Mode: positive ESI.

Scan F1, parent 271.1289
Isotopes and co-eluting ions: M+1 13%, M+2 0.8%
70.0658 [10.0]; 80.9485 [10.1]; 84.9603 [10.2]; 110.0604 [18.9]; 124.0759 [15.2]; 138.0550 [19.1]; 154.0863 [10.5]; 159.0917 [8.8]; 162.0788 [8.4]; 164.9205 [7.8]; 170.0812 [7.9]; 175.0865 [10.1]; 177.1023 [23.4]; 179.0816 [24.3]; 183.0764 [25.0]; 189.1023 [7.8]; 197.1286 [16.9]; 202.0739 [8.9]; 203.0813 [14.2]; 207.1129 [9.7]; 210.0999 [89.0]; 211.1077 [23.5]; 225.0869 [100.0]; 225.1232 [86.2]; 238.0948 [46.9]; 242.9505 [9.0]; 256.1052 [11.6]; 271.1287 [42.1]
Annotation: C12H19N2O5+; most likely C12H18N2O5 as [M+H]+. No structure assigned. Confidence 0.96. Retention 53 s. Collision energy 50.
Fragment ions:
  271.1287 C12H19N2O5+ precursor
  238.0948 C11H14N2O4+•
  225.1232 C11H17N2O3+ (CH2O2 lost)
  225.0869 C10H13N2O4+ (C2H6O lost)
  211.1077 C10H15N2O3+ (C2H4O2 lost)
  210.0999 C10H14N2O3+•
  207.1129 C11H15N2O2+ (CH2O2 + H2O lost)
  203.0813 C11H11N2O2+ (CH8O3 lost)
  197.1286 C10H17N2O2+ (C2H2O3 lost)
  189.1023 C11H13N2O+ (CH6O4 lost)
  183.0764 C8H11N2O3+ (C4H8O2 lost)
  179.0816 C9H11N2O2+ (C3H8O3 lost)
  177.1023 C10H13N2O+ (C2H6O4 lost)
  175.0865 C10H11N2O+ (C2H8O4 lost)
  170.0812 C8H12NO3+
  159.0917 C10H11N2+
  154.0863 C8H12NO2+
  138.0550 C7H8NO2+
  124.0759 C7H10NO+
  110.0604 C6H8NO+
  70.0658 C4H8N+

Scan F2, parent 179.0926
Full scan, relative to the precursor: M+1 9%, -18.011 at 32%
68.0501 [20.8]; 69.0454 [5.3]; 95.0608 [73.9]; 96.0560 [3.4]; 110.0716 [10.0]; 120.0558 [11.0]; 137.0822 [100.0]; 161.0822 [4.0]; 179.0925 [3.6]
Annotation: Ion formula C8H11N4O+; adduct and structure open. Confidence 1.00. Retention 31 s. Collision energy 50.
Fragment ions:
  179.0925 C8H11N4O+ precursor
  161.0822 C8H9N4+ (H2O lost)
  137.0822 C6H9N4+ (C2H2O lost)
  120.0558 C6H6N3+ (C2H5NO lost)
  110.0716 C5H8N3+ (C3H3NO lost)
  95.0608 C5H7N2+ (C3H4N2O lost)
  69.0454 C3H5N2+
  68.0501 C4H6N+

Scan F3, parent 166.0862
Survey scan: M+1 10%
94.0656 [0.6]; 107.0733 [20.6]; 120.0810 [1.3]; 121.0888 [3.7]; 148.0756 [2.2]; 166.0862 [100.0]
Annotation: C9H12NO2+; most likely C9H11NO2 as [M+H]+. No structure assigned. Confidence 0.82. Retention 53 s. Collision energy 50.
Fragment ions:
  166.0862 C9H12NO2+ precursor
  148.0756 C9H10NO+ (H2O lost)
  121.0888 C8H11N+•
  120.0810 C8H10N+ (CH2O2 lost)
  107.0733 C7H9N+•

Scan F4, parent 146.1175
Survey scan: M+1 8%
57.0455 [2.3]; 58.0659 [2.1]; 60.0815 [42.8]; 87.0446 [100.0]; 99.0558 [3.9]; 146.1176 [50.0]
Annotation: Ion formula C7H16NO2+; adduct and structure open. Confidence 1.00. Retention 44 s. Collision energy 50.
Fragment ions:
  146.1176 C7H16NO2+ precursor
  87.0446 C4H7O2+ (C3H9N lost)
  60.0815 C3H10N+ (C4H6O2 lost)

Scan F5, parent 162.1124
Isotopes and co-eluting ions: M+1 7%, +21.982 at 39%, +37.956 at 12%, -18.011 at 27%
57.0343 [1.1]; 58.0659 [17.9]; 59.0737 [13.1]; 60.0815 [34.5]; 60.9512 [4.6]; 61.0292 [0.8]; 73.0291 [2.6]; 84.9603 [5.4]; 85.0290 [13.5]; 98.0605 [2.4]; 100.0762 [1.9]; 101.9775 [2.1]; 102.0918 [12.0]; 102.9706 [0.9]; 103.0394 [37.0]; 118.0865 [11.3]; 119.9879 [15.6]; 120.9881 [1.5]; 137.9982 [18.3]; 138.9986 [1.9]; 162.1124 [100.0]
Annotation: Ion formula C7H16NO3+; adduct and structure open. Confidence 1.00. Retention 43 s. Collision energy 50.
Fragment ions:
  162.1124 C7H16NO3+ precursor
  118.0865 C5H12NO2+ (C2H4O lost)
  103.0394 C4H7O3+ (C3H9N lost)
  102.0918 C5H12NO+ (C2H4O2 lost)
  100.0762 C5H10NO+ (C2H6O2 lost)
  98.0605 C5H8NO+ (C2H8O2 lost)
  85.0290 C4H5O2+ (C3H11NO lost)
  73.0291 C3H5O2+ (C4H11NO lost)
  60.0815 C3H10N+
  58.0659 C3H8N+

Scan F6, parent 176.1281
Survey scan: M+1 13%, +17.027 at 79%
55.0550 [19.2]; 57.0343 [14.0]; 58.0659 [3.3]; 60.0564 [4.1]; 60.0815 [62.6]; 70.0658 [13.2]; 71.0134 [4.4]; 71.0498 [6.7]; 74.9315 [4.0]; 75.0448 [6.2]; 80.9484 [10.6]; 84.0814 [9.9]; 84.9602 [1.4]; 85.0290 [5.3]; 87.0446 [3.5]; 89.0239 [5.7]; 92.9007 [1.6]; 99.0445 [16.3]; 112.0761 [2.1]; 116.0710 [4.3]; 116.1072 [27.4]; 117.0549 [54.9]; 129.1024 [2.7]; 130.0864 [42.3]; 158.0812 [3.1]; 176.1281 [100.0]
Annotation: Ion formula C8H18NO3+; adduct and structure open. Confidence 1.00. Retention 44 s. Collision energy 50.
Fragment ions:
  176.1281 C8H18NO3+ precursor
  130.0864 C6H12NO2+ (C2H6O lost)
  117.0549 C5H9O3+ (C3H9N lost)
  116.1072 C6H14NO+ (C2H4O2 lost)
  116.0710 C5H10NO2+ (C3H8O lost)
  99.0445 C5H7O2+ (C3H11NO lost)
  89.0239 C3H5O3+ (C5H13N lost)
  87.0446 C4H7O2+ (C4H11NO lost)
  85.0290 C4H5O2+ (C4H13NO lost)
  84.0814 C5H10N+ (C3H8O3 lost)
  75.0448 C3H7O2+
  71.0498 C4H7O+
  71.0134 C3H3O2+
  70.0658 C4H8N+
  60.0815 C3H10N+
  58.0659 C3H8N+
  57.0343 C3H5O+
  55.0550 C4H7+
Possible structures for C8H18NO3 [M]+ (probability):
  (4-carboxy-3-hydroxybutyl)-trimethylazanium, C[N+](C)(C)CCC(O)CC(=O)O, p=0.30
  not listed, p=0.70

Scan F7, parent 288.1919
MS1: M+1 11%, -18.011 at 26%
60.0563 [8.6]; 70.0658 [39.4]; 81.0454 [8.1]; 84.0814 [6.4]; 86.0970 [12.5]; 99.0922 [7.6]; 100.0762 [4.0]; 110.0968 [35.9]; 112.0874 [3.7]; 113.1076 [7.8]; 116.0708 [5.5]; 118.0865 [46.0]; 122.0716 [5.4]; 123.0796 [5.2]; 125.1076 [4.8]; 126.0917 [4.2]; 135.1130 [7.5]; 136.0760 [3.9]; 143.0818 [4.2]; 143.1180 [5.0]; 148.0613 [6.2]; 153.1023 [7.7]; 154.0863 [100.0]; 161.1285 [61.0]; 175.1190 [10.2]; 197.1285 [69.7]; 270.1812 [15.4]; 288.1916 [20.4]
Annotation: Ion formula C13H26N3O4+; adduct and structure open. Confidence 0.95. Retention 54 s. Collision energy 50.
Fragment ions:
  288.1916 C13H26N3O4+ precursor
  270.1812 C13H24N3O3+ (H2O lost)
  197.1285 C10H17N2O2+ (C3H9NO2 lost)
  161.1285 C7H17N2O2+
  154.0863 C8H12NO2+
  153.1023 C8H13N2O+
  148.0613 C5H10NO4+
  143.1180 C7H15N2O+
  143.0818 C6H11N2O2+
  135.1130 C5H15N2O2+
  126.0917 C7H12NO+
  125.1076 C7H13N2+
  122.0716 C6H8N3+
  118.0865 C5H12NO2+
  116.0708 C5H10NO2+
  113.1076 C6H13N2+
  110.0968 C7H12N+
  100.0762 C5H10NO+
  99.0922 C5H11N2+
  86.0970 C5H12N+
  84.0814 C5H10N+
  81.0454 C4H5N2+
  70.0658 C4H8N+

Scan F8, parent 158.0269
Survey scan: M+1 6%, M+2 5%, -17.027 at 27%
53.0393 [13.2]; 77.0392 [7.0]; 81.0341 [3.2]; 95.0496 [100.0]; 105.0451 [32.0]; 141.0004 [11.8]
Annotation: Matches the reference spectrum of Benzenesulfonamide. Formula C6H7NO2S, ion [M+H]+, structure N=S(=O)(O)c1ccccc1. Retention 30 s. Collision energy 50.
Fragment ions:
  141.0004 C6H5O2S+ (NH3 lost)
  95.0496 C6H7O+ (HNOS lost)
  81.0341 C5H5O+ (CH3NOS lost)
  77.0392 C6H5+ phenyl
  53.0393 C4H5+

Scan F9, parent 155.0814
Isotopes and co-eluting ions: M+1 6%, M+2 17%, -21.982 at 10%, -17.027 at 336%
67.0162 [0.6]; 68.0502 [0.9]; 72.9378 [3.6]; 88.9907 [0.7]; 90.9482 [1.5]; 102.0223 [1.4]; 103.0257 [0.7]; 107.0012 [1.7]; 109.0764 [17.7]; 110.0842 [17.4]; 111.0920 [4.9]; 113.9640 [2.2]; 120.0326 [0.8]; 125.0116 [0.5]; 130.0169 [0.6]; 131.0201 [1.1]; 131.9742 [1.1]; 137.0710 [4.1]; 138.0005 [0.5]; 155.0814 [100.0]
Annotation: Ion formula C7H11N2O2+; adduct and structure open. Confidence 1.00. Retention 45 s. Collision energy 50.
Fragment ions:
  155.0814 C7H11N2O2+ precursor
  137.0710 C7H9N2O+ (H2O lost)
  111.0920 C6H11N2+ (CO2 lost)
  109.0764 C6H9N2+ (CH2O2 lost)
  68.0502 C4H6N+ (C3H5NO2 lost)

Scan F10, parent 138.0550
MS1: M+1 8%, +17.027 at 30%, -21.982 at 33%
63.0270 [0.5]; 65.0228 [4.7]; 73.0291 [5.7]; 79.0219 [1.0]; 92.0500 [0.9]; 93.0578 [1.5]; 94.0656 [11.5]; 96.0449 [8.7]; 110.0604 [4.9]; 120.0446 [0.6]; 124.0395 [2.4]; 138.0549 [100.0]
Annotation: Ion formula C7H8NO2+; adduct and structure open. Possibly formed in the source. Confidence 1.00. Retention 45 s. Collision energy 50.
Fragment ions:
  138.0549 C7H8NO2+ precursor
  124.0395 C6H6NO2+ (CH2 lost)
  120.0446 C7H6NO+ (H2O lost)
  110.0604 C6H8NO+ (CO lost)
  96.0449 C5H6NO+ (C2H2O lost)
  94.0656 C6H8N+ (CO2 lost)
  93.0578 C6H7N+•
  92.0500 C6H6N+ (CH2O2 lost)
  73.0291 C3H5O2+ (C4H3N lost)

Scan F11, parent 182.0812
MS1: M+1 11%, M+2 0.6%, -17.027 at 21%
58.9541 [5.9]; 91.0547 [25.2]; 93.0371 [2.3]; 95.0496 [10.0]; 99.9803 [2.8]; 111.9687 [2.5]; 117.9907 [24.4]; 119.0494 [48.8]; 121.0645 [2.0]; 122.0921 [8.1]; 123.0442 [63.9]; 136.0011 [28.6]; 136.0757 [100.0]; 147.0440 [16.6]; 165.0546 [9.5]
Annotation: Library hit: Tyrosine; C9H11NO3; [M+H]+; Oc1ccc(CC(N)C(=O)O)cc1. Retention 60 s. Collision energy 50.
Fragment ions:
  147.0440 C9H7O2+ (H2O + NH3 lost)
  136.0757 C8H10NO+ (CH2O2 lost)
  123.0442 C7H7O2+ (C2H5NO lost)
  119.0494 C8H7O+ (CH5NO2 lost)
  95.0496 C6H7O+ (C3H5NO2 lost)
  91.0547 C7H7+ (C2H5NO3 lost)

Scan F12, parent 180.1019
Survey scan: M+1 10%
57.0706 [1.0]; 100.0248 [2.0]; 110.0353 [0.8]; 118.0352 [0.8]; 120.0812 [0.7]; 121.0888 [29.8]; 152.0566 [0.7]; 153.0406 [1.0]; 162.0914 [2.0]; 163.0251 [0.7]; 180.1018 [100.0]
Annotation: C10H14NO2+; most likely C10H13NO2 as [M+H]+. No structure assigned. Confidence 0.92. Retention 57 s. Collision energy 50.
Fragment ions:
  180.1018 C10H14NO2+ precursor
  162.0914 C10H12NO+ (H2O lost)
  121.0888 C8H11N+•

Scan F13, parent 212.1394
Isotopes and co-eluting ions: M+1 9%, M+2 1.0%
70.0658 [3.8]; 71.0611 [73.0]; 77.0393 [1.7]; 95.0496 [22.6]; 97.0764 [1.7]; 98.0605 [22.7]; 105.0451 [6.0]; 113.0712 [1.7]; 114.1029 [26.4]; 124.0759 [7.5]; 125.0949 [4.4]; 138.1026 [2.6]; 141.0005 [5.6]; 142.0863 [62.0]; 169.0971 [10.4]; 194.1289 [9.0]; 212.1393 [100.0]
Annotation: Ion formula C10H18N3O2+; adduct and structure open. Confidence 1.00. Retention 50 s. Collision energy 50.
Fragment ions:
  212.1393 C10H18N3O2+ precursor
  194.1289 C10H16N3O+ (H2O lost)
  169.0971 C8H13N2O2+ (C2H5N lost)
  142.0863 C7H12NO2+ (C3H6N2 lost)
  124.0759 C7H10NO+ (C3H8N2O lost)
  114.1029 C5H12N3+ (C5H6O2 lost)
  105.0451 C6H5N2+
  98.0605 C5H8NO+
  95.0496 C6H7O+
  71.0611 C3H7N2+
  70.0658 C4H8N+

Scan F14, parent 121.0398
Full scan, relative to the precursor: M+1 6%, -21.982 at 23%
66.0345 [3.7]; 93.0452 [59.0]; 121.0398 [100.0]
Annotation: C6H5N2O+; most likely C6H4N2O as [M+H]+. No structure assigned. Confidence 0.90. Retention 60 s. Collision energy 50.
Fragment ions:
  121.0398 C6H5N2O+ precursor
  93.0452 C5H5N2+ (CO lost)
  66.0345 C4H4N+ (C2HNO lost)

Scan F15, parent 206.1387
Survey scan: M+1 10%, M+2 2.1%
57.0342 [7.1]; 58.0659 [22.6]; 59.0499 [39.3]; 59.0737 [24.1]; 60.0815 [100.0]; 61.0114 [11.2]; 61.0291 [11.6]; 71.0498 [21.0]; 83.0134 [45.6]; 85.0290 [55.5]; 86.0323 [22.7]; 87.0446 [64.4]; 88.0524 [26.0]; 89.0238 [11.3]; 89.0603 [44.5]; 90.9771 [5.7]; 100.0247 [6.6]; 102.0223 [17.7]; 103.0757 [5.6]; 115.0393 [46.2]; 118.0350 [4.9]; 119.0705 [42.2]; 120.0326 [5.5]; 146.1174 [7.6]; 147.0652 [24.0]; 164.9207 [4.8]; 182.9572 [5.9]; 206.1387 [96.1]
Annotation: Ion formula C9H20NO4+; adduct and structure open. Confidence 1.00. Retention 49 s. Collision energy 50.
Fragment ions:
  206.1387 C9H20NO4+ precursor
  147.0652 C6H11O4+ (C3H9N lost)
  146.1174 C7H16NO2+ (C2H4O2 lost)
  119.0705 C5H11O3+ (C4H9NO lost)
  103.0757 C5H11O2+
  89.0603 C4H9O2+
  89.0238 C3H5O3+
  87.0446 C4H7O2+
  85.0290 C4H5O2+
  83.0134 C4H3O2+
  71.0498 C4H7O+
  61.0291 C2H5O2+
  60.0815 C3H10N+
  59.0499 C3H7O+
  58.0659 C3H8N+
  57.0342 C3H5O+
Possible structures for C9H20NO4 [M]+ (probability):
  COC(C[N+](C)(C)C)C(OC)C(=O)O (in silico), p=0.10
  not listed, p=0.90

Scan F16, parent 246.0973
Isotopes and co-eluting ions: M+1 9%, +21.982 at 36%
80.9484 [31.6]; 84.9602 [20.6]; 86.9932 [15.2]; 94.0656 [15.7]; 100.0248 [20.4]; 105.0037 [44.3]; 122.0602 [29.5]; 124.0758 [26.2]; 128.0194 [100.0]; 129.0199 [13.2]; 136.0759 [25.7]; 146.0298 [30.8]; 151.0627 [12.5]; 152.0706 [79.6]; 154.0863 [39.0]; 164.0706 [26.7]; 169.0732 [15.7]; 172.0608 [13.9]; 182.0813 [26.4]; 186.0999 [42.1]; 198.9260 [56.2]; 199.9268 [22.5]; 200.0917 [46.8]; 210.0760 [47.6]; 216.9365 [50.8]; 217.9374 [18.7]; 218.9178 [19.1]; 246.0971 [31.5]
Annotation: C10H16NO6+; most likely C10H15NO6 as [M+H]+. No structure assigned. Confidence 0.91. Retention 50 s. Collision energy 50.
Fragment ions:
  246.0971 C10H16NO6+ precursor
  210.0760 C10H12NO4+ (2 H2O lost)
  200.0917 C9H14NO4+ (CH2O2 lost)
  182.0813 C9H12NO3+ (CH2O2 + H2O lost)
  172.0608 C7H10NO4+ (C3H6O2 lost)
  169.0732 C8H11NO3+•
  164.0706 C9H10NO2+ (CH6O4 lost)
  154.0863 C8H12NO2+ (C2H4O4 lost)
  152.0706 C8H10NO2+ (C2H6O4 lost)
  151.0627 C8H9NO2+•
  136.0759 C8H10NO+
  128.0194 CH6NO6+
  124.0758 C7H10NO+
  122.0602 C7H8NO+
  94.0656 C6H8N+
Possible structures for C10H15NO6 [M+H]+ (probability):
  Mycosporine glycine, COC1=C(NCC(=O)O)CC(O)(CO)CC1=O, p=0.21
  O=C(O)CCC(C(=O)O)N1CCCC1C(=O)O, p=0.04
  not listed, p=0.75

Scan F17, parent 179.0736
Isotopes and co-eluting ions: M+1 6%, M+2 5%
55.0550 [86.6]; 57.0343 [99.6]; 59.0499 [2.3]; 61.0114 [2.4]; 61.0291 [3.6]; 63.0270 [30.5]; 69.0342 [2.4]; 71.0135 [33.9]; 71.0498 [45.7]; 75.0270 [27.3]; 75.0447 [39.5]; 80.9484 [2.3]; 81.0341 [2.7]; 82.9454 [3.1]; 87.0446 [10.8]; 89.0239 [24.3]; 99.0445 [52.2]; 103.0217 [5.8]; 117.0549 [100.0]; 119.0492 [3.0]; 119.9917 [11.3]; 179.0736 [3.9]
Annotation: Level 2: C7H14O3S | [M+H]+ | C[S+](C)CCC(O)CC(=O)[O-]. Retention 43 s. Collision energy 50.
Fragment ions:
  179.0736 C7H15O3S+ precursor
  117.0549 C5H9O3+ (C2H6S lost)
  99.0445 C5H7O2+ (C2H8OS lost)
  89.0239 C3H5O3+ (C4H10S lost)
  87.0446 C4H7O2+ (C3H8OS lost)
  81.0341 C5H5O+ (C2H10O2S lost)
  75.0447 C3H7O2+
  71.0498 C4H7O+
  71.0135 C3H3O2+
  63.0270 C2H7S+
  61.0291 C2H5O2+
  57.0343 C3H5O+
  55.0550 C4H7+

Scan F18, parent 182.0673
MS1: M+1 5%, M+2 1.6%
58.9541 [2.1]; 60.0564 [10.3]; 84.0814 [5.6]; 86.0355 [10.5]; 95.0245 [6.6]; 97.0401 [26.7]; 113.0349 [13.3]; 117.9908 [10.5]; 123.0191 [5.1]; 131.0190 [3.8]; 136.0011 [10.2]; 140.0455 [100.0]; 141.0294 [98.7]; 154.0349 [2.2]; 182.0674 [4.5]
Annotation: C6H8N5O2+; most likely C6H7N5O2 as [M+H]+. No structure assigned. Confidence 0.94. Retention 53 s. Collision energy 50.
Fragment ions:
  182.0674 C6H8N5O2+ precursor
  140.0455 C5H6N3O2+ (CH2N2 lost)
  136.0011 C4N4O2+•
  123.0191 C5H3N2O2+ (CH5N3 lost)
  113.0349 C4H5N2O2+ (C2H3N3 lost)
  97.0401 C4H5N2O+ (C2H3N3O lost)
  95.0245 C4H3N2O+ (C2H5N3O lost)
Possible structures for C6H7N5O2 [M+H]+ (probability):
  NC1=NC(=O)C2NC=NC2C(=O)N1, p=0.12
  4-hydroxy-2-imino-1,4a,8,8a-tetrahydropteridin-7-one, NC1=NC2NC(=O)C=NC2C(=O)N1, p=0.11
  NC(N)=NC(=O)c1c[nH]c(=O)cn1 (in silico), p=0.06
  2-amino-4a,5,7,8-tetrahydropteridine-4,6-dione, NC1=NC(=O)C2NC(=O)CNC2=N1, p=0.05
  not listed, p=0.66

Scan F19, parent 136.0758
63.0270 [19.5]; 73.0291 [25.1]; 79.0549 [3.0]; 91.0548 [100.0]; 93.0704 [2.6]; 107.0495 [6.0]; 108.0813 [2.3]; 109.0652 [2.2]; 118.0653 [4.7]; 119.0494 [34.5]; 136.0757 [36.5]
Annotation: Ion formula C8H10NO+; adduct and structure open. Possibly formed in the source. Confidence 1.00. Retention 58 s. Collision energy 50.
Fragment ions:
  136.0757 C8H10NO+ precursor
  119.0494 C8H7O+ (NH3 lost)
  118.0653 C8H8N+ (H2O lost)
  107.0495 C7H7O+ (CH3N lost)
  91.0548 C7H7+ (CH3NO lost)

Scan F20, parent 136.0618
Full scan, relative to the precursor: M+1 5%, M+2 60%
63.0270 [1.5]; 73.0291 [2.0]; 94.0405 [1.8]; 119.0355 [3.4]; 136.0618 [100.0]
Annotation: Ion formula C5H6N5+; adduct and structure open. Likely class: Imidazopyrimidines. Confidence 1.00. Retention 53 s. Collision energy 50.
Fragment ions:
  136.0618 C5H6N5+ precursor
  119.0355 C5H3N4+ (NH3 lost)
  94.0405 C4H4N3+ (CH2N2 lost)

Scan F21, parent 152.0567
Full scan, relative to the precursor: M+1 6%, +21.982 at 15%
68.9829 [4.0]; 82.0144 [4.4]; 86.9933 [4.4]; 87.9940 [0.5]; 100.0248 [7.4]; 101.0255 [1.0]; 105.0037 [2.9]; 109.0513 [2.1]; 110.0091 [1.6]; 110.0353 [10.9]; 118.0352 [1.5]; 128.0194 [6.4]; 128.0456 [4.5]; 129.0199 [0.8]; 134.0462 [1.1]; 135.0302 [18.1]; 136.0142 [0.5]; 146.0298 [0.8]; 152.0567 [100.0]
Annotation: Ion formula C5H6N5O+; adduct and structure open. Confidence 1.00. Retention 54 s. Collision energy 50.
Fragment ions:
  152.0567 C5H6N5O+ precursor
  135.0302 C5H3N4O+ (NH3 lost)
  134.0462 C5H4N5+ (H2O lost)
  110.0353 C4H4N3O+ (CH2N2 lost)
  109.0513 C4H5N4+ (HNCO lost)

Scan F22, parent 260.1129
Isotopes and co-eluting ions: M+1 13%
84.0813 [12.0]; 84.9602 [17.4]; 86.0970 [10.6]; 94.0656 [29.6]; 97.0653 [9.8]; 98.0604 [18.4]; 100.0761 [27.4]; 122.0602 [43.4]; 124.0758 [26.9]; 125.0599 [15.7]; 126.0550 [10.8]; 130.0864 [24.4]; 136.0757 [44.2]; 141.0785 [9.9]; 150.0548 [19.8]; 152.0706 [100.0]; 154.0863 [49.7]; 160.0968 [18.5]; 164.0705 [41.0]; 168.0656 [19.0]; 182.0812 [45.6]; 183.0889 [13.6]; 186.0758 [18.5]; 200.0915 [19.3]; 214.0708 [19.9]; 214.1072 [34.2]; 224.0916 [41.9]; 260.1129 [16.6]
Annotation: C11H18NO6+; most likely C11H17NO6 as [M+H]+. No structure assigned. Likely class: Carboxylic acids and derivatives. Confidence 0.93. Retention 60 s. Collision energy 50.
Fragment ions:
  260.1129 C11H18NO6+ precursor
  224.0916 C11H14NO4+ (2 H2O lost)
  214.1072 C10H16NO4+ (CH2O2 lost)
  214.0708 C9H12NO5+ (C2H6O lost)
  200.0915 C9H14NO4+ (C2H4O2 lost)
  186.0758 C8H12NO4+ (C3H6O2 lost)
  183.0889 C9H13NO3+•
  182.0812 C9H12NO3+ (C2H6O3 lost)
  168.0656 C8H10NO3+ (C3H8O3 lost)
  164.0705 C9H10NO2+ (C2H8O4 lost)
  160.0968 C7H14NO3+
  154.0863 C8H12NO2+
  152.0706 C8H10NO2+
  150.0548 C8H8NO2+
  136.0757 C8H10NO+
  130.0864 C6H12NO2+
  126.0550 C6H8NO2+
  125.0599 C7H9O2+
  124.0758 C7H10NO+
  122.0602 C7H8NO+
  100.0761 C5H10NO+
  98.0604 C5H8NO+
  97.0653 C6H9O+
  94.0656 C6H8N+
  86.0970 C5H12N+
  84.0813 C5H10N+

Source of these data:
Acquired on: Thermo Q Exactive HF hybrid Orbitrap
Sample metadata: run type: pooled QC; material: Phytoplankton
Study: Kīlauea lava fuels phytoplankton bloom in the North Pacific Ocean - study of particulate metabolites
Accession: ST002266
